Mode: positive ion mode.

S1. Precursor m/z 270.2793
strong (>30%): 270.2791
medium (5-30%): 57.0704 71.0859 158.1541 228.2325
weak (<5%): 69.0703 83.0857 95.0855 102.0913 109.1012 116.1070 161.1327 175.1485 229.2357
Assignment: C17H36NO+; most likely C17H35NO as [M+H]+. No structure assigned. Retention 5.7 min.
Peak assignments: 57.0704 = C4H9+; 69.0703 = C5H9+; 71.0859 = C5H11+; 83.0857 = C6H11+; 95.0855 = C7H11+; 102.0913 = C5H12NO+; 109.1012 = C8H13+; 116.1070 = C6H14NO+; 158.1541 = C9H20NO+; 228.2325 = C14H30NO+ (C3H6 lost); 270.2791 = C17H36NO+ precursor

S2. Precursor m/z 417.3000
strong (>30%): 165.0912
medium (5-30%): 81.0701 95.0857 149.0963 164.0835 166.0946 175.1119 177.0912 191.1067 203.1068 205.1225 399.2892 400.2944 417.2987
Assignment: Ion formula C26H41O4+; adduct and structure open. Retention 5.6 min.
Peak assignments: 81.0701 = C6H9+; 95.0857 = C7H11+; 149.0963 = C10H13O+; 165.0912 = C10H13O2+; 175.1119 = C12H15O+; 177.0912 = C11H13O2+; 191.1067 = C12H15O2+; 203.1068 = C13H15O2+; 205.1225 = C13H17O2+; 399.2892 = C26H39O3+ (H2O lost); 417.2987 = C26H41O4+ precursor

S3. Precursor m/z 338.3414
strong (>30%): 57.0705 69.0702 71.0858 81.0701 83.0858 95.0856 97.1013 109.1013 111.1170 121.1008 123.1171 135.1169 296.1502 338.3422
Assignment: Ion formula C22H44NO+; adduct and structure open. Retention 5.6 min.
Peak assignments: 57.0705 = C4H9+; 69.0702 = C5H9+; 71.0858 = C5H11+; 81.0701 = C6H9+; 83.0858 = C6H11+; 95.0856 = C7H11+; 97.1013 = C7H13+; 109.1013 = C8H13+; 111.1170 = C8H15+; 121.1008 = C9H13+; 123.1171 = C9H15+; 135.1169 = C10H15+; 338.3422 = C22H44NO+ precursor

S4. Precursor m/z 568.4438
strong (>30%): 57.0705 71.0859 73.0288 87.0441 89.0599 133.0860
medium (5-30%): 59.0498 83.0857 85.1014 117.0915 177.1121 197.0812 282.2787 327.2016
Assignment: C29H62NO9+; most likely C29H58O9 as [M+NH4]+. No structure assigned. Retention 5.8 min.
Peak assignments: 57.0705 = C4H9+; 59.0498 = C3H7O+; 71.0859 = C5H11+; 73.0288 = C3H5O2+; 83.0857 = C6H11+; 85.1014 = C6H13+; 87.0441 = C4H7O2+; 89.0599 = C4H9O2+; 117.0915 = C6H13O2+; 133.0860 = C6H13O3+; 177.1121 = C8H17O4+; 197.0812 = C10H13O4+; 282.2787 = C18H36NO+; 327.2016 = C14H31O8+

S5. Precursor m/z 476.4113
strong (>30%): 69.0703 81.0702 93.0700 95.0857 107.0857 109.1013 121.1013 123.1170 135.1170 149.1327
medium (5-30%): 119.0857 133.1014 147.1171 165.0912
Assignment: C30H54NO3+; most likely C30H50O3 as [M+NH4]+. No structure assigned. Class: Prenol lipids. Retention 5.8 min.
Peak assignments: 69.0703 = C5H9+; 81.0702 = C6H9+; 93.0700 = C7H9+; 95.0857 = C7H11+; 107.0857 = C8H11+; 109.1013 = C8H13+; 119.0857 = C9H11+; 121.1013 = C9H13+; 123.1170 = C9H15+; 133.1014 = C10H13+; 135.1170 = C10H15+; 147.1171 = C11H15+; 149.1327 = C11H17+; 165.0912 = C10H13O2+

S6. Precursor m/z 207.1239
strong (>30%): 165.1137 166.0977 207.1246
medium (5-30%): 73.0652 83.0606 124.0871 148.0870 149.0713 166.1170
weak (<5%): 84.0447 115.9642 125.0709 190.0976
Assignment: Ion formula C10H15N4O+; adduct and structure open. Retention 5.6 min.
Peak assignments: 73.0652 = C4H9O+; 83.0606 = C4H7N2+; 124.0871 = C6H10N3+ (C4H5NO lost); 125.0709 = C6H9N2O+ (C4H6N2 lost); 148.0870 = C8H10N3+ (C2H5NO lost); 149.0713 = C8H9N2O+ (C2H6N2 lost); 165.1137 = C8H13N4+ (C2H2O lost); 166.0977 = C8H12N3O+ (C2H3N lost); 190.0976 = C10H12N3O+ (NH3 lost); 207.1246 = C10H15N4O+ precursor

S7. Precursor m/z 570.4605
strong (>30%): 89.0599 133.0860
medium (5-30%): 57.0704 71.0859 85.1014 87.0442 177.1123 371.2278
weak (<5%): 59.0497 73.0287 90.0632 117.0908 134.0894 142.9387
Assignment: C29H64NO9+; most likely C29H60O9 as [M+NH4]+. No structure assigned. Class: Organooxygen compounds. Retention 5.5 min.
Chance of each structure for C29H60O9 [M+NH4]+: CCCCCCCCCCCC(C)OCCOCCOCCOCCOCCOCCOCCOCCO: 0.26; CCCCCCCCCCCCCOCCOCCOCCOCCOCCOCCOCCOCCO: 0.14; CCCCCCCCCCC(CC)OCCOCCOCCOCCOCCOCCOCCOCCO (in silico): 0.04; CCCCCCC(CCCCCC)OCCOCCOCCOCCOCCOCCOCCOCCO (in silico): 0.03; other: 0.53
Peak assignments: 57.0704 = C4H9+; 71.0859 = C5H11+; 73.0287 = C3H5O2+; 85.1014 = C6H13+; 87.0442 = C4H7O2+; 89.0599 = C4H9O2+; 133.0860 = C6H13O3+; 177.1123 = C8H17O4+; 371.2278 = C16H35O9+

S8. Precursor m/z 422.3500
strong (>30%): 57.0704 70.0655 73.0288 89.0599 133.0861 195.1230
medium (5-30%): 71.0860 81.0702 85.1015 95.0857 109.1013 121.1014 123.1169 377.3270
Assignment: Ion formula C22H48NO6+; adduct and structure open. Retention 5.7 min.
Peak assignments: 57.0704 = C4H9+; 71.0860 = C5H11+; 73.0288 = C3H5O2+; 81.0702 = C6H9+; 85.1015 = C6H13+; 95.0857 = C7H11+; 109.1013 = C8H13+; 121.1014 = C9H13+; 123.1169 = C9H15+; 195.1230 = C8H19O5+; 377.3270 = C21H45O5+ (CH3NO lost)

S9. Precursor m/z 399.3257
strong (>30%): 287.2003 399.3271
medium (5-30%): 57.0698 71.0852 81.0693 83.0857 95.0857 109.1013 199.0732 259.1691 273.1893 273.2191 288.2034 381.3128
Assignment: Ion formula C27H43O2+; adduct and structure open. Class: Steroids and steroid derivatives. Retention 5.6 min.
Chance of each structure for C27H42O2 [M+H]+: CC(C)CCCC(C)C1=CC(=O)C2=C3CCC4CC(O)CCC4(C)C3CCC12C: 0.06; CC(C)CCCC(C)C1CC=C2C3=C(CCC21C)C1(C)CCC(O)CC1CC3=O: 0.05; other: 0.89
Peak assignments: 57.0698 = C4H9+; 71.0852 = C5H11+; 81.0693 = C6H9+; 83.0857 = C6H11+; 95.0857 = C7H11+; 109.1013 = C8H13+; 259.1691 = C17H23O2+; 287.2003 = C19H27O2+; 399.3271 = C27H43O2+ precursor

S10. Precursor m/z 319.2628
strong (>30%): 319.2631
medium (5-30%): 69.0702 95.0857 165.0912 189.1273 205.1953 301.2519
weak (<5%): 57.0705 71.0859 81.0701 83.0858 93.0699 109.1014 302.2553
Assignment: Ion formula C21H35O2+; adduct and structure open. Retention 5.7 min.
Peak assignments: 57.0705 = C4H9+; 69.0702 = C5H9+; 71.0859 = C5H11+; 81.0701 = C6H9+; 83.0858 = C6H11+; 93.0699 = C7H9+; 95.0857 = C7H11+; 109.1014 = C8H13+; 165.0912 = C10H13O2+; 189.1273 = C13H17O+; 205.1953 = C15H25+; 301.2519 = C21H33O+ (H2O lost); 319.2631 = C21H35O2+ precursor

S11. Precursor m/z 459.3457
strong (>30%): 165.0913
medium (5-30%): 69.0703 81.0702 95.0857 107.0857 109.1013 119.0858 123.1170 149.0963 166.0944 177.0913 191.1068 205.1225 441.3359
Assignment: Ion formula C29H47O4+; adduct and structure open. Class: Prenol lipids. Retention 5.7 min.
Peak assignments: 69.0703 = C5H9+; 81.0702 = C6H9+; 95.0857 = C7H11+; 107.0857 = C8H11+; 109.1013 = C8H13+; 119.0858 = C9H11+; 123.1170 = C9H15+; 149.0963 = C10H13O+; 165.0913 = C10H13O2+; 177.0913 = C11H13O2+; 191.1068 = C12H15O2+; 205.1225 = C13H17O2+; 441.3359 = C29H45O3+ (H2O lost)

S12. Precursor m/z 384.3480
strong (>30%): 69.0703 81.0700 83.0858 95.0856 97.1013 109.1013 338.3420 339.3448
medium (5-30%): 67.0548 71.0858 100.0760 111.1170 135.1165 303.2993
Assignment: C23H46NO3+; most likely C23H45NO3 as [M+H]+. No structure assigned. Retention 5.8 min.
Peak assignments: 67.0548 = C5H7+; 69.0703 = C5H9+; 71.0858 = C5H11+; 81.0700 = C6H9+; 83.0858 = C6H11+; 95.0856 = C7H11+; 97.1013 = C7H13+; 100.0760 = C5H10NO+; 109.1013 = C8H13+; 111.1170 = C8H15+; 135.1165 = C10H15+; 338.3420 = C22H44NO+ (CH2O2 lost)

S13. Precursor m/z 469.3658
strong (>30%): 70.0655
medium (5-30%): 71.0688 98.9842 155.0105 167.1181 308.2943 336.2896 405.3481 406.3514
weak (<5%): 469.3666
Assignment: Unassigned. Retention 5.7 min.

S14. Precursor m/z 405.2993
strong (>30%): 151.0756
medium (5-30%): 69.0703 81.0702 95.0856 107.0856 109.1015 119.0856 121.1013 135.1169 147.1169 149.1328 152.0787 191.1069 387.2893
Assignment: Ion formula C25H41O4+; adduct and structure open. Retention 5.5 min.
Peak assignments: 69.0703 = C5H9+; 81.0702 = C6H9+; 95.0856 = C7H11+; 107.0856 = C8H11+; 109.1015 = C8H13+; 119.0856 = C9H11+; 121.1013 = C9H13+; 135.1169 = C10H15+; 147.1169 = C11H15+; 149.1328 = C11H17+; 151.0756 = C9H11O2+; 191.1069 = C12H15O2+; 387.2893 = C25H39O3+ (H2O lost)

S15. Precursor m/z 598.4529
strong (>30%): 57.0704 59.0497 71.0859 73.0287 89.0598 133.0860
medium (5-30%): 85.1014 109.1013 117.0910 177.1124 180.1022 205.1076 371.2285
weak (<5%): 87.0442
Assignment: C30H64NO10+; most likely C30H60O10 as [M+NH4]+. No structure assigned. Class: Carboxylic acids and derivatives. Retention 5.7 min.
Chance of each structure for C30H60O10 [M+NH4]+: CCCCCCCCCCCCCOCCOCCOCCOCCOCCOCCOCCOCCOC=O (in silico): 0.18; CCCCCCCCCCCCCOCCOCCOCCOCCOCCOCCOCCOCCC(=O)O: 0.04; other: 0.78
Peak assignments: 57.0704 = C4H9+; 59.0497 = C3H7O+; 71.0859 = C5H11+; 73.0287 = C3H5O2+; 85.1014 = C6H13+; 87.0442 = C4H7O2+; 89.0598 = C4H9O2+; 109.1013 = C8H13+; 117.0910 = C6H13O2+; 133.0860 = C6H13O3+; 177.1124 = C8H17O4+; 180.1022 = C10H14NO2+; 205.1076 = C9H17O5+; 371.2285 = C16H35O9+

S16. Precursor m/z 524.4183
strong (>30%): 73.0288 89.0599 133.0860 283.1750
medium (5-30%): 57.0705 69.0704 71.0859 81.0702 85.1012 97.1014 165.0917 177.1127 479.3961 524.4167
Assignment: C27H58NO8+; most likely C27H54O8 as [M+NH4]+. No structure assigned. Class: Carboxylic acids and derivatives. Retention 5.8 min.
Chance of each structure for C27H54O8 [M+NH4]+: CCCCCCCCCCCCCCOCCOCCOCCOCCOCCOCCOC=O (in silico): 0.14; other: 0.86
Peak assignments: 57.0705 = C4H9+; 69.0704 = C5H9+; 71.0859 = C5H11+; 73.0288 = C3H5O2+; 81.0702 = C6H9+; 85.1012 = C6H13+; 97.1014 = C7H13+; 165.0917 = C10H13O2+; 283.1750 = C12H27O7+; 479.3961 = C26H55O7+ (CH3NO lost); 524.4167 = C27H58NO8+ precursor

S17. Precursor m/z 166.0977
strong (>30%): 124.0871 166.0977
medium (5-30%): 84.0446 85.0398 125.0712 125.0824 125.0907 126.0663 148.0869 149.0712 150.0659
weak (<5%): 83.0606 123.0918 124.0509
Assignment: Ion formula C8H12N3O+; adduct and structure open. Retention 5.8 min.
Peak assignments: 83.0606 = C4H7N2+ (C4H5NO lost); 84.0446 = C4H6NO+ (C4H6N2 lost); 85.0398 = C3H5N2O+ (C5H7N lost); 124.0509 = C5H6N3O+ (C3H6 lost); 124.0871 = C6H10N3+ (C2H2O lost); 125.0712 = C6H9N2O+ (C2H3N lost); 126.0663 = C5H8N3O+ (C3H4 lost); 148.0869 = C8H10N3+ (H2O lost); 149.0712 = C8H9N2O+ (NH3 lost); 150.0659 = C7H8N3O+ (CH4 lost); 166.0977 = C8H12N3O+ precursor

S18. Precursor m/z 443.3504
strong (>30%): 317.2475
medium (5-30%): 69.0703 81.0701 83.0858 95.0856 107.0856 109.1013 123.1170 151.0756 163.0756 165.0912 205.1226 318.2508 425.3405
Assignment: Ion formula C29H47O3+; adduct and structure open. Retention 5.7 min.
Peak assignments: 69.0703 = C5H9+; 81.0701 = C6H9+; 83.0858 = C6H11+; 95.0856 = C7H11+; 107.0856 = C8H11+; 109.1013 = C8H13+; 123.1170 = C9H15+; 151.0756 = C9H11O2+; 163.0756 = C10H11O2+; 165.0912 = C10H13O2+; 205.1226 = C13H17O2+; 317.2475 = C21H33O2+; 425.3405 = C29H45O2+ (H2O lost)

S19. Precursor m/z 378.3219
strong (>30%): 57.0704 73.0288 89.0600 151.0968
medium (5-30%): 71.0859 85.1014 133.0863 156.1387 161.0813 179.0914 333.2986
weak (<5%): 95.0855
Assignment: C20H44NO5+; most likely C20H40O5 as [M+NH4]+. No structure assigned. Retention 5.7 min.
Chance of each structure for C20H40O5 [M+NH4]+: CCCCCCCCCCCCCOCCOCCOCCOC=O (in silico): 0.17; other: 0.83
Peak assignments: 57.0704 = C4H9+; 71.0859 = C5H11+; 73.0288 = C3H5O2+; 85.1014 = C6H13+; 95.0855 = C7H11+; 151.0968 = C6H15O4+; 156.1387 = C9H18NO+; 161.0813 = C7H13O4+; 179.0914 = C7H15O5+; 333.2986 = C19H41O4+ (CH3NO lost)

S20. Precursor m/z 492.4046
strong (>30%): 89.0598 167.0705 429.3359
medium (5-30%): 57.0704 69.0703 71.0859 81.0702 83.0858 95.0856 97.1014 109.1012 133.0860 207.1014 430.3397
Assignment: Ion formula C30H54NO4+; adduct and structure open. Retention 5.8 min.
Peak assignments: 57.0704 = C4H9+; 69.0703 = C5H9+; 71.0859 = C5H11+; 81.0702 = C6H9+; 83.0858 = C6H11+; 95.0856 = C7H11+; 97.1014 = C7H13+; 109.1012 = C8H13+; 167.0705 = C9H11O3+; 207.1014 = C12H15O3+; 429.3359 = C28H45O3+ (C2H9NO lost)

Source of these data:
Organism: Rattus norvegicus
MS platform: Q Exactive
Study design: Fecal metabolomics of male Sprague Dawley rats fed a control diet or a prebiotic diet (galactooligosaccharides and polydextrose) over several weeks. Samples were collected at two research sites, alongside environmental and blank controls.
Material: feces
Study: ONR RatStudy
Keywords: Sleep Deprivation
